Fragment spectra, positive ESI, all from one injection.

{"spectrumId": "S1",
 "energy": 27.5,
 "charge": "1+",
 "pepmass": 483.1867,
 "peaks": {"72.082": 8, "91.055": [11, "C7H7+"], "110.072": 7, "131.086": [23, "C10H11+"], "145.065": [8, "C10H9O+"], "145.101": [7, "C11H13+"], "147.081": [83, "C10H11O+"], "155.086": [23, "C12H11+"], "158.073": 9, "159.081": [20, "C11H11O+"], "173.096": [57, "C12H13O+"], "191.107": [22, "C12H15O2+"], "201.128": [100, "C14H17O+"], "219.138": [37, "C14H19O2+"]}}
-> Level 4: C23H30O11 | [M+H]+.

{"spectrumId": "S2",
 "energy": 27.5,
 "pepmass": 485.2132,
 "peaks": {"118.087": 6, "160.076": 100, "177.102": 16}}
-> Unknown.

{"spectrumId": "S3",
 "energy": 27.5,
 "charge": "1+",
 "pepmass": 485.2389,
 "peaks": {"69.034": [16, "C4H5O+"], "81.071": [18, "C6H9+"], "85.029": [26, "C4H5O2+"], "91.055": [23, "C7H7+"], "93.071": [22, "C7H9+"], "105.070": [52, "C8H9+"], "107.086": [19, "C8H11+"], "119.086": [17, "C9H11+"], "125.096": [16, "C8H13O+"], "127.039": [16, "C6H7O3+"], "131.086": [16, "C10H11+"], "133.101": [100, "C10H13+"], "201.164": [17, "C15H21+"], "219.175": [30, "C15H23O+"]}}
-> The ion is C24H37O10+. Estimated probability 0.98.

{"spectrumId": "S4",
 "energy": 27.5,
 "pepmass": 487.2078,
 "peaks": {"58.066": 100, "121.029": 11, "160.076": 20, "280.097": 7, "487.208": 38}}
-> Not annotated.

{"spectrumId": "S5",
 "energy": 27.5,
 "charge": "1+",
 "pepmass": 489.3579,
 "peaks": {"55.055": [14, "C4H7+"], "67.055": [51, "C5H7+"], "79.055": [21, "C6H7+"], "81.071": [30, "C6H9+"], "91.055": [19, "C7H7+"], "93.071": [27, "C7H9+"], "95.086": [23, "C7H11+"], "105.070": [21, "C8H9+"], "107.086": [16, "C8H11+"], "109.102": [26, "C8H13+"], "119.086": [23, "C9H11+"], "131.086": [15, "C10H11+"], "133.101": [15, "C10H13+"], "489.358": [100, "C30H49O5+ (precursor)"]}}
-> The ion is C30H49O5+. Estimated probability 1.00.

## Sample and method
Study organism: Zanthoxylum armatum
Instrument: Q Exactive
Data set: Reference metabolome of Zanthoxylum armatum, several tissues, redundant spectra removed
